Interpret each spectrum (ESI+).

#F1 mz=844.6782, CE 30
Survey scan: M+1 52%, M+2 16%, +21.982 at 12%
[86.0961,9] C5H12N+
[92.0073,2]
[92.0122,3]
[124.9995,3]
[168.9425,2]
[184.0733,100] C5H15NO4P+
[197.0907,2]
[236.8711,2]
[250.2046,2]
[289.3559,2]
[296.2406,2]
[297.9350,2]
Call: Lipid: PC 40:1 (C48H94NO8P, [M+H]+). Sum composition; the individual chains are not resolved. Elutes at 22.3 min.

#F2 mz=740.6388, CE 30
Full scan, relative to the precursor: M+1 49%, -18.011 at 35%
[57.0700,26] C4H9+
[67.0542,26] C5H7+
[71.0854,25] C5H11+
[81.0696,14] C6H9+
[83.0855,14] C6H11+
[85.1010,19] C6H13+
[95.0852,23] C7H11+
[97.1009,8] C7H13+
[102.1275,27]
[103.1311,7]
[109.1008,59] C8H13+
[119.0853,5] C9H11+
[123.1165,6] C9H15+
[155.1071,10] C9H15O2+
[173.1172,19] C9H17O3+
[239.2361,9] C16H31O+
[467.3716,100] C28H51O5+
[551.5020,37] C35H67O4+
Call: Composition C44H86NO7+; not identified further. Likely class: Glycerolipids. Elutes at 22.0 min.

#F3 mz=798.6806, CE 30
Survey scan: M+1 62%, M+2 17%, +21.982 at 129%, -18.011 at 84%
[81.0698,2]
[93.0699,1]
[95.0860,2]
[138.0740,1]
[250.2514,8] C17H32N+
[252.2681,10] C17H34N+
[264.2401,1]
[264.2677,100] C18H34N+
[278.2868,2]
[282.2773,12] C18H36NO+
[354.3717,2]
[419.9319,2]
[446.8081,2]
[600.6036,3]
[618.6168,4]
[663.4903,2]
[696.4189,2]
Call: Fragments are those of a hexosylceramide. Mass fits HexCer 18:1;O2/23:0, C47H91NO8, as [M+H]+. Elutes at 22.1 min.

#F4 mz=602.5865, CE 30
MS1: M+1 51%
[62.9547,1]
[67.0538,1]
[69.0701,1]
[79.0541,2]
[81.0698,3]
[92.0093,5]
[95.0851,2]
[121.1009,2]
[203.1524,2]
[250.2514,9] C17H32N+
[262.2529,100] C18H32N+
[264.2670,2]
[280.2625,11] C18H34NO+
[566.4708,2]
[585.1349,2]
Call: Composition C40H76NO2+; not identified further. Likely class: Fatty Acyls. Elutes at 21.9 min.

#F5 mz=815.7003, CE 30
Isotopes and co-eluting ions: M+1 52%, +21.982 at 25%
[60.0808,2]
[86.0962,7] C5H12N+
[104.1066,1]
[124.9993,3]
[184.0734,100] C5H15NO4P+
Call: [M+H]+ of SM 42:1;O2, C47H95N2O6P (rule-based lipid annotation). Elutes at 22.3 min.

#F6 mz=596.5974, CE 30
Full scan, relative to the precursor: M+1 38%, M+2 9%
[57.0700,2]
[58.0652,2]
[67.0542,2]
[70.0649,3]
[81.0695,2]
[88.0752,8]
[92.0095,3]
[102.0913,5]
[102.1275,2]
[206.2096,2]
[264.2686,3]
[265.2722,5]
[283.2625,73] C18H35O2+
[311.2938,19] C20H39O2+
[312.3251,24] C20H42NO+
[340.3574,86] C22H46NO+
[358.3669,4] C22H48NO2+
[596.5958,100] C38H78NO3+ (precursor)
Call: Composition C38H78NO3+; not identified further. Elutes at 21.8 min.

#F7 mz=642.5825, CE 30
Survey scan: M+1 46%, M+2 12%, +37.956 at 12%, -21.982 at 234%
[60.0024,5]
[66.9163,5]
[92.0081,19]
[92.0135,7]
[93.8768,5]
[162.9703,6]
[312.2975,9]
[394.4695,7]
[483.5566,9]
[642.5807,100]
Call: No annotation. Elutes at 21.9 min.

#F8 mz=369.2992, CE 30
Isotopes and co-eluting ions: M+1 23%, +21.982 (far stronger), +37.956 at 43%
[54.0855,12]
[57.0337,18] C3H5O+
[57.0698,76] C4H9+
[67.0542,20] C5H7+
[71.0490,100] C4H7O+
[71.0852,70] C5H11+
[81.0698,32] C6H9+
[85.1009,43] C6H13+
[95.0855,42] C7H11+
[109.1012,38] C8H13+
[271.0077,16]
[355.2310,18]
[369.2979,48] C22H41O4+ (precursor)
Call: Composition C22H41O4+; not identified further. May be an in-source fragment. Elutes at 22.3 min.

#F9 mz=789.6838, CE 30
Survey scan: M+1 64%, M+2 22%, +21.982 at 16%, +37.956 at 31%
[63.0100,2]
[86.0964,7] C5H12N+
[92.0118,6]
[125.9380,3]
[184.0733,100] C5H15NO4P+
[185.2193,3]
[246.1048,2]
Call: sphingomyelin; SM 40:0;O2; C45H93N2O6P; [M+H]+. Elutes at 21.8 min.

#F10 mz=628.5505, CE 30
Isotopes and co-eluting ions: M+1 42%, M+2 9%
[57.0700,40] C4H9+
[67.0541,9] C5H7+
[69.0697,14] C5H9+
[71.0490,58] C4H7O+
[71.0855,41] C5H11+
[81.0698,21] C6H9+
[83.0854,14] C6H11+
[85.1009,30] C6H13+
[95.0854,37] C7H11+
[97.1011,12] C7H13+
[109.1009,22] C8H13+
[123.1161,12] C9H15+
[211.2060,12] C14H27O+
[239.2365,11] C16H31O+
[355.2846,100] C21H39O4+
[369.2998,20] C22H41O4+
[383.3132,81] C23H43O4+
[523.4709,52] C33H63O4+
Call: Ion C37H74NO6+, likely [M+NH4]+ of C37H70O6; structure open. Likely class: Glycerolipids. Elutes at 22.0 min.

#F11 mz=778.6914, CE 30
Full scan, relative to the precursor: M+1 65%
[67.0540,3]
[69.0695,2]
[71.0854,5] C5H11+
[81.0698,2]
[85.1012,4] C6H13+
[88.1120,100]
[92.0119,6]
[95.0852,5] C7H11+
[99.1159,2]
[102.1274,26]
[116.0718,2]
[137.1319,2]
[226.0265,3]
[547.4728,10]
Call: Composition C48H92NO6+; not identified further. Likely class: Glycerolipids. Elutes at 22.3 min.

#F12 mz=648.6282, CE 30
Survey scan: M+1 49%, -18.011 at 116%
[60.0444,1]
[69.0697,1]
[82.0650,2]
[92.0078,1]
[95.0852,2]
[109.1009,1]
[121.1004,1]
[252.2682,10] C17H34N+
[264.2670,100] C18H34N+
[282.2783,12] C18H36NO+
Call: Lipid: Cer 18:1;O2/24:1 (C42H81NO3, [M+H]+). Elutes at 22.3 min.

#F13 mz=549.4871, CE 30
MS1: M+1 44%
[55.0543,18] C4H7+
[57.0701,80] C4H9+
[67.0544,49] C5H7+
[69.0697,74] C5H9+
[71.0853,55] C5H11+
[81.0696,72] C6H9+
[83.0855,72] C6H11+
[85.1009,54] C6H13+
[92.0112,30]
[95.0854,87] C7H11+
[97.1009,40] C7H13+
[102.1275,20]
[109.1010,51] C8H13+
[121.1010,33] C9H13+
[123.1165,29] C9H15+
[135.1167,33] C10H15+
[237.2196,18]
[549.4866,100] C35H65O4+ (precursor)
Call: Composition C35H65O4+; not identified further. Likely class: Glycerolipids. Elutes at 21.9 min.

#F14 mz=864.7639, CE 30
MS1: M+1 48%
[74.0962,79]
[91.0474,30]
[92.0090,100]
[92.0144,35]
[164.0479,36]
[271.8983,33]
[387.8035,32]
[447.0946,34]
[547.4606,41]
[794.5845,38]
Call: Unknown. Elutes at 22.2 min.

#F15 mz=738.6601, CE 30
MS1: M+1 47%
[60.0807,1]
[69.0697,1]
[71.0853,6] C5H11+
[88.1120,100]
[92.0062,2]
[92.0127,2]
[102.1275,1]
[140.8544,1]
[236.9375,1]
[248.2733,1]
[258.8549,1]
[318.2170,1]
[624.8549,1]
[633.6837,1]
Call: The ion is best explained as C45H88NO6+. Elutes at 22.2 min.

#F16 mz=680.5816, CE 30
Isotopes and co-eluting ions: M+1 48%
[67.0541,19] C5H7+
[69.0697,23] C5H9+
[71.0490,50] C4H7O+
[81.0697,33] C6H9+
[83.0854,27] C6H11+
[95.0855,33] C7H11+
[97.1009,22] C7H13+
[109.1009,17] C8H13+
[111.1169,13] C8H15+
[121.1007,26] C9H13+
[123.1164,10] C9H15+
[135.1165,22] C10H15+
[149.1315,9] C11H17+
[237.2210,13] C16H29O+
[265.2509,13] C18H33O+
[381.2995,89] C23H41O4+
[409.3308,100] C25H45O4+
[575.4995,49]
Call: Tentative composition C41H78NO6+. Elutes at 22.0 min.

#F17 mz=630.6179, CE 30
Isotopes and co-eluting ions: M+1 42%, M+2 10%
[67.0539,1]
[82.0649,2]
[92.0070,2]
[92.0131,2]
[95.0853,1]
[121.1003,1]
[252.2688,10] C17H34N+
[264.2681,100] C18H34N+
[282.2784,13] C18H36NO+
Call: Cer 18:1;O2/24:1, C42H81NO3, [M+H-H2O]+; ceramide by its class-specific fragments. Elutes at 22.3 min.

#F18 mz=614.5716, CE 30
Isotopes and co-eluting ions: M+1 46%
[57.0337,9] C3H5O+
[57.0700,40] C4H9+
[69.0698,12] C5H9+
[71.0854,47] C5H11+
[81.0698,21] C6H9+
[83.0854,17] C6H11+
[85.1010,23] C6H13+
[89.0597,11]
[92.0086,29]
[95.0856,35] C7H11+
[109.1009,16] C8H13+
[210.2066,7]
[239.2366,8] C16H31O+
[313.2728,81] C19H37O3+
[341.3049,100] C21H41O3+
[353.3653,8]
[479.2539,8]
[579.5347,50] C37H71O4+ (loss of H2O + NH3)
Call: diacylglycerol; DG 16:0_18:0; C37H72O5; [M+NH4]+. Elutes at 22.3 min.

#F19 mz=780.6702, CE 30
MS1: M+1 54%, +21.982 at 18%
[57.0696,5] C4H9+
[67.0539,5] C5H7+
[69.0695,6] C5H9+
[81.0695,14] C6H9+
[92.0118,13]
[95.0851,7] C7H11+
[97.1009,6] C7H13+
[102.1275,11] C6H16N+
[120.9653,10]
[121.1014,8] C9H13+
[135.1164,6] C10H15+
[164.0080,11]
[250.2521,19] C17H32N+
[252.2687,14] C17H34N+
[264.2670,100] C18H34N+
[282.2787,8] C18H36NO+
[549.4860,6] C35H65O4+
[642.3872,5]
Call: [M+H-H2O]+ of HexCer 41:1;O2, C47H91NO8. Elutes at 22.1 min.

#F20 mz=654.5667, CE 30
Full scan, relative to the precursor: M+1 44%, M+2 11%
[57.0700,26] C4H9+
[67.0542,16] C5H7+
[69.0698,17] C5H9+
[71.0491,53] C4H7O+
[71.0854,20] C5H11+
[81.0697,29] C6H9+
[83.0853,26] C6H11+
[85.1008,15] C6H13+
[95.0855,35] C7H11+
[97.1009,17] C7H13+
[109.1010,18] C8H13+
[121.1008,15] C9H13+
[135.1162,14] C10H15+
[237.2209,15] C16H29O+
[355.2857,11] C24H37NO+•
[381.2993,100] C23H41O4+
[383.3131,74] C23H43O4+
[549.4859,43] C35H65O4+
Call: Ion C39H76NO6+, likely [M+NH4]+ of C39H72O6; structure open. Likely class: Glycerolipids. Elutes at 22.0 min.

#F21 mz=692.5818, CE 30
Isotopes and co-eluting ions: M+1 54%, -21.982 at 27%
[57.0700,26] C4H9+
[67.0541,35] C5H7+
[69.0698,28] C5H9+
[71.0491,30] C4H7O+
[81.0695,68] C6H9+
[83.0854,46] C6H11+
[85.0645,23] C5H9O+
[92.0097,57]
[95.0853,90] C7H11+
[97.1009,28] C7H13+
[109.1010,39] C8H13+
[121.1010,25] C9H13+
[135.1164,26] C10H15+
[393.2974,39] C24H41O4+
[395.3151,100] C24H43O4+
[407.3155,27] C25H43O4+
[421.3274,52]
[481.9782,28]
Call: Composition C42H78NO6+; not identified further. Likely class: Glycerolipids. Elutes at 21.8 min.

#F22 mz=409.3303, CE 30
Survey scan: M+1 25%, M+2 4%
[55.0544,22] C4H7+
[57.0700,14] C4H9+
[67.0542,19] C5H7+
[69.0697,36] C5H9+
[71.0489,100] C4H7O+
[79.0542,13] C6H7+
[81.0695,41] C6H9+
[83.0854,38] C6H11+
[92.0095,18]
[95.0855,47] C7H11+
[97.1009,33] C7H13+
[109.1009,16] C8H13+
[121.1009,18] C9H13+
[123.1171,15] C9H15+
[135.1166,26] C10H15+
[149.1330,11] C11H17+
[173.9581,11]
[409.3284,54] C25H45O4+ (precursor)
Call: Composition C25H45O4+; not identified further. May be an in-source fragment. Elutes at 21.9 min.

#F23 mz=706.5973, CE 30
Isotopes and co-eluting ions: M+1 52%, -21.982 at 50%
[55.0543,25] C4H7+
[67.0541,37] C5H7+
[69.0697,25] C5H9+
[71.0491,47] C4H7O+
[81.0695,47] C6H9+
[83.0854,28] C6H11+
[92.0098,26]
[93.0695,19] C7H9+
[95.0854,59] C7H11+
[97.1010,29] C7H13+
[109.1009,18] C8H13+
[121.1010,29] C9H13+
[135.1166,26] C10H15+
[265.2526,17] C18H33O+
[407.3153,64] C25H43O4+
[409.3295,100] C25H45O4+
[435.3460,49] C27H47O4+
[601.5123,27]
Call: Composition C43H80NO6+; not identified further. Likely class: Glycerolipids. Elutes at 22.0 min.

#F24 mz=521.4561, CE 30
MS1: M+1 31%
[57.0700,69] C4H9+
[67.0541,45] C5H7+
[69.0697,69] C5H9+
[71.0852,71] C5H11+
[74.0963,31]
[79.0538,24] C6H7+
[81.0698,87] C6H9+
[83.0853,68] C6H11+
[85.1008,46] C6H13+
[95.0854,94] C7H11+
[97.1013,25] C7H13+
[107.0854,25] C8H11+
[109.1009,60] C8H13+
[121.1008,26] C9H13+
[123.1168,31] C9H15+
[135.1161,29] C10H15+
[211.2061,25]
[521.4527,100] C33H61O4+ (precursor)
Call: Ion C33H61O4+, likely [M+H-H2O]+ of C33H62O5; structure open. Likely class: Glycerolipids. Elutes at 22.2 min.

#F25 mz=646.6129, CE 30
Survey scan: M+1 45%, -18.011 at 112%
[56.0494,1]
[67.0541,1]
[69.0697,1]
[81.0695,2]
[82.0649,2]
[83.0851,1]
[92.0081,2]
[95.0855,2]
[121.1009,1]
[250.2519,9] C17H32N+
[262.2529,100] C18H32N+
[264.2678,4]
[280.2632,11] C18H34NO+
Call: Ion C42H80NO3+, likely [M+H]+ of C42H79NO3; structure open. Likely class: Fatty Acyls. Elutes at 21.8 min.

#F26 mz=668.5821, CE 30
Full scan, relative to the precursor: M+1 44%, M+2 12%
[57.0700,42] C4H9+
[67.0541,21] C5H7+
[69.0697,30] C5H9+
[71.0489,64] C4H7O+
[71.0854,28] C5H11+
[81.0695,40] C6H9+
[83.0853,37] C6H11+
[85.1009,20] C6H13+
[95.0854,50] C7H11+
[97.1009,26] C7H13+
[109.1008,29] C8H13+
[369.2970,36]
[381.2993,32] C23H41O4+
[383.3138,51] C23H43O4+
[395.3140,100] C24H43O4+
[397.3293,35] C24H45O4+
[409.3281,34]
[563.4997,60] C36H67O4+
Call: Ion C40H78NO6+, likely [M+NH4]+ of C40H74O6; structure open. Likely class: Glycerolipids. Elutes at 22.3 min.

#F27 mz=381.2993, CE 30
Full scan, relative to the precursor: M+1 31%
[55.0545,15] C4H7+
[57.0702,12] C4H9+
[67.0543,26] C5H7+
[69.0697,34] C5H9+
[71.0491,100] C4H7O+
[81.0698,39] C6H9+
[83.0854,29] C6H11+
[93.0701,18] C7H9+
[95.0853,29] C7H11+
[97.1017,26] C7H13+
[107.0855,18] C8H11+
[109.1010,18] C8H13+
[111.1169,10] C8H15+
[121.1015,25] C9H13+
[123.1169,12] C9H15+
[135.1172,25] C10H15+
[137.1325,9] C10H17+
[381.2990,60] C23H41O4+ (precursor)
Call: Composition C23H41O4+; not identified further. May be an in-source fragment. Elutes at 21.9 min.

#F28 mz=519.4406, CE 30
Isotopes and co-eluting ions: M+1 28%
[55.0542,53] C4H7+
[67.0541,63] C5H7+
[69.0699,93] C5H9+
[81.0698,92] C6H9+
[83.0854,88] C6H11+
[95.0855,100] C7H11+
[97.1013,50] C7H13+
[109.1005,48] C8H13+
[121.1008,86] C9H13+
[123.1165,47] C9H15+
[135.1166,49] C10H15+
[402.8869,38]
[509.0049,45]
[519.4420,51] C33H59O4+ (precursor)
Call: Composition C33H59O4+; not identified further. Likely class: Glycerolipids. Elutes at 21.8 min.

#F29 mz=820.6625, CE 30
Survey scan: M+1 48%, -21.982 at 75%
[62.9668,5]
[68.9239,5]
[92.0121,14]
[95.0855,8] C7H11+
[97.1009,7] C7H13+
[121.1014,5] C9H13+
[135.1166,6] C10H15+
[215.1797,7] C16H23+
[344.6780,6]
[402.4836,7]
[548.4681,8]
[604.9305,7]
[707.5932,7]
[756.3317,7]
[820.6642,100] C47H91NNaO8+ (precursor)
Call: [M+Na]+ of HexCer 41:1;O2, C47H91NO8. This ion alone may not settle the call. Elutes at 22.1 min.

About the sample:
Sample origin: Mus musculus
MS platform: Thermo Q Exactive Orbitrap
Preparation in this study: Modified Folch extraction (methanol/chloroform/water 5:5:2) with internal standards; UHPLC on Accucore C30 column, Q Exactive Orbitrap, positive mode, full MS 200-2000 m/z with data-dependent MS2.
This injection: treatment: even-chain fatty acid mix (FA 16:0, FA 16:1(9Z)); dose: 100 uM; time: 96 h; genotype: wild type; strain: 3T3-L1; material: differentiated adipocytes (cultured cells)
Data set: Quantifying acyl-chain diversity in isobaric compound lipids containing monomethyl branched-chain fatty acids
